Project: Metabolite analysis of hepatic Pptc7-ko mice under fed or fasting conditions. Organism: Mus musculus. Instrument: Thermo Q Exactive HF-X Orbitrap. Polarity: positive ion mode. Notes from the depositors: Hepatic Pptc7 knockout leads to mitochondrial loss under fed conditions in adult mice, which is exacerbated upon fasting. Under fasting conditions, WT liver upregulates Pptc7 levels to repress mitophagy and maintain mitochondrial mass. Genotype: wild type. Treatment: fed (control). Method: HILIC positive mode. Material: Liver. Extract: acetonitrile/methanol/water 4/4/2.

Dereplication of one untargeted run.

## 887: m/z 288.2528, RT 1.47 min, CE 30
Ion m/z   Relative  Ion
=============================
57.0705   102       C4H9+
70.0657   61        C4H8N+
71.0861   91        C5H11+
85.1016   63        C6H13+
88.0761   393       C4H10NO+
106.0865  1000      C4H12NO2+
195.0913  26
227.2000  96        C14H27O2+
270.2783  53
Assignment: Lauryl diethanolamide, C16H33NO3, [M+H]+, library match (level 2). SMILES CCCCCCCCCCCC(=O)N(CCO)CCO The spectrum does not place double bonds or branches.

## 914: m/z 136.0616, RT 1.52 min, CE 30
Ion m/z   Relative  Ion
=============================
94.0403   13        C4H4N3+
119.0353  34        C5H3N4+
136.0617  1000      C5H6N5+ (precursor)
Assignment: Ion formula C5H6N5+; adduct and structure open.

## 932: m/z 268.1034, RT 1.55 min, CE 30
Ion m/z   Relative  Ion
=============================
136.0618  1000      C5H6N5+
268.1034  36        C10H14N5O4+ (precursor)
Assignment: Ion formula C10H14N5O4+; adduct and structure open.
Ranked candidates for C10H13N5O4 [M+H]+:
  2-(hydroxymethyl)-5-(2-imino-1H-purin-9-yl)oxolane-3,4-diol, N=c1nc2c(c[nH]1)ncn2C1OC(CO)C(O)C1O 0.11
  Adenosine, Nc1ncnc2c1ncn2C1OC(CO)C(O)C1O 0.07
  2-(6-aminopurin-9-yl)-5-methoxyoxolane-3,4-diol, COC1OC(n2cnc3c(N)ncnc32)C(O)C1O 0.04
  other 0.78

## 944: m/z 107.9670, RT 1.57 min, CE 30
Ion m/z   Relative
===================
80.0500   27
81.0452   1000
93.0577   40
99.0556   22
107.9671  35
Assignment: Unknown.

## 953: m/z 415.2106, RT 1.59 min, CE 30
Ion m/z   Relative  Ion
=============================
119.0857  1000      C9H11+
Assignment: Ion formula C24H31O6+; adduct and structure open.
Ranked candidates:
  Schizandrin, COc1cc2c(c(OC)c1OC)-c1c(cc(OC)c(OC)c1OC)CC(C)(O)C(C)C2 as [M+H-H2O]+ 0.30
  CCc1ccc(C2OC3COC(c4ccc(CC)cc4)OC3C(C(O)CO)O2)cc1 as [M+H]+ 0.07
  Dimethyldibenzylidene sorbitol, Cc1ccc(C2OC3COC(c4ccc(C)c(C)c4)OC3C(C(O)CO)O2)cc1C as [M+H]+ 0.05
  other 0.58

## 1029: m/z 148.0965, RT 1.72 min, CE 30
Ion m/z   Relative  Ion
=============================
58.0658   21
85.0527   75
86.0605   57        C4H8NO+
88.0219   74
88.0762   197       C4H10NO+
100.0761  27
102.0916  66        C5H12NO+
103.0631  23
112.0759  98        C6H10NO+
123.9645  33
124.9677  21
130.0863  1000      C6H12NO2+
148.0967  583       C6H14NO3+ (precursor)
Assignment: Ion formula C6H14NO3+; adduct and structure open.

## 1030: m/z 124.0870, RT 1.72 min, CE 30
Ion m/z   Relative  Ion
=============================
81.0533   5
83.0609   93        C4H7N2+
107.0606  19        C6H7N2+
124.0870  1000      C6H10N3+ (precursor)
Assignment: Ion formula C6H10N3+; adduct and structure open.

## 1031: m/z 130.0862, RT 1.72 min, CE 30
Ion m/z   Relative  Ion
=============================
56.0501   56        C3H6N+
57.0705   44        C4H9+
58.0658   34        C3H8N+
68.0500   5
69.0342   6
70.0657   14        C4H8N+
72.0813   6
74.0970   42        C4H12N+
84.0448   18        C4H6NO+
84.0813   20        C5H10N+
85.0527   175
86.0605   76        C4H8NO+
94.0655   6
100.0760  54        C5H10NO+
102.0552  15        C4H8NO2+
102.0916  27        C5H12NO+
112.0759  153       C6H10NO+
130.0862  1000      C6H12NO2+ (precursor)
Assignment: Ion formula C6H12NO2+; adduct and structure open.

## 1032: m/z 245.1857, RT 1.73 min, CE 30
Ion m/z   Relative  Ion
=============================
72.0814   1000      C4H10N+
116.0708  540       C5H10NO2+
156.1018  458       C8H14NO2+
200.1643  312       C11H22NO2+
245.1857  79        C12H25N2O3+ (precursor)
Assignment: Ion formula C12H25N2O3+; adduct and structure open.

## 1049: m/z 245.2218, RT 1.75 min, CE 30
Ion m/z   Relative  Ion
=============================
72.0814   1000      C4H10N+
116.0708  636       C5H10NO2+
156.1018  481
200.1643  304       C11H22NO2+
245.2219  86        C13H29N2O2+ (precursor)
Assignment: Ion formula C13H29N2O2+; adduct and structure open.

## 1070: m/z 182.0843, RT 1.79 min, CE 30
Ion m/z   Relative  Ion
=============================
58.0658   124       C3H8N+
72.0814   112       C4H10N+
95.0608   9
112.0871  6
138.0583  6         C4H12NO2S+
164.0739  23        C6H14NO2S+
182.0845  1000      C6H16NO3S+ (precursor)
Assignment: C6H16NO3S+; most likely C6H15NO3S as [M+H]+. No structure assigned.
Ranked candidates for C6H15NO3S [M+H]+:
  CN(C)CCS(=O)(=O)CCO (in silico) 0.14
  other 0.86

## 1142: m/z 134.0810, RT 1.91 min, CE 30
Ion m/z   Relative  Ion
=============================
56.0501   184       C3H6N+
74.0606   1000      C3H8NO+
84.0447   29
88.0396   37
102.0549  21
116.0708  55        C5H10NO2+
134.0809  117       C5H12NO3+ (precursor)
Assignment: C5H12NO3+; most likely C5H11NO3 as [M+H]+. No structure assigned. Likely class: Carboxylic acids and derivatives.
Ranked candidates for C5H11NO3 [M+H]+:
  methyl (2S)-2-amino-4-hydroxybutanoate, COC(=O)C(N)CCO (in silico) 0.13
  methyl (2S,3S)-2-amino-3-hydroxybutanoate, COC(=O)C(N)C(C)O 0.05
  other 0.82

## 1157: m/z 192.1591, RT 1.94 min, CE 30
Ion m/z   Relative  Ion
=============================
98.0968   103       C6H12N+
116.1071  62        C6H14NO+
156.1382  151       C9H18NO+
174.1488  733       C9H20NO2+
192.1593  1000      C9H22NO3+ (precursor)
Assignment: [M+H]+ of Triisopropanolamine (C9H21NO3); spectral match. OC(C)CN(CC(C)O)CC(C)O

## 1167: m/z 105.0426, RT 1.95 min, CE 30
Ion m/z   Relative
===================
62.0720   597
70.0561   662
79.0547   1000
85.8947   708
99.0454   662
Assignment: No annotation.

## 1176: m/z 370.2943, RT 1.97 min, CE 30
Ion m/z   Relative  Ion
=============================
72.0814   786       C4H10N+
81.0704   41        C6H9+
98.0968   38        C6H12N+
123.1169  241       C9H15+
154.1589  46        C10H20N+ (*C1CC(C)(C)N(C)C(C)(C)C1)
217.1431  35
370.2949  1000      C21H40NO4+ (precursor)
Assignment: Methyl 1,2,2,6,6-pentamethyl-4-piperidinyl sebacate, C21H39NO4, [M+H]+, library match (level 2). SMILES COC(=O)CCCCCCCCC(=O)OC1CC(C)(C)N(C)C(C)(C)C1

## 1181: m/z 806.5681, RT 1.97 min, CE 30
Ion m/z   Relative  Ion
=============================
86.0969   68        C5H12N+
124.9998  26
184.0733  1000      C5H15NO4P+
Assignment: Lipid PC 38:6 (C46H80NO8P, [M+H]+); chains and positions are not fixed.

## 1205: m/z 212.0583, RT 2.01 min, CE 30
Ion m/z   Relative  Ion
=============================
108.0116  47        C2H6NO2S+
152.0375  1000      C4H10NO3S+
194.0089  25
212.0584  104       C6H14NO5S+ (precursor)
Assignment: C6H14NO5S+; most likely C6H13NO5S as [M+H]+. No structure assigned.
Ranked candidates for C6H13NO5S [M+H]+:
  3-(2-sulfoethylamino)butanoic acid, CC(CC(=O)O)NCCS(=O)(=O)O 0.24
  other 0.76

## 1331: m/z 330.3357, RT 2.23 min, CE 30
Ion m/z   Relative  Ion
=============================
88.0762   12        C4H10NO+
106.0865  19        C4H12NO2+
270.2422  7
312.2063  6
312.3256  33        C20H42NO+
330.3363  1000      C20H44NO2+ (precursor)
Assignment: Ion formula C20H44NO2+; adduct and structure open.
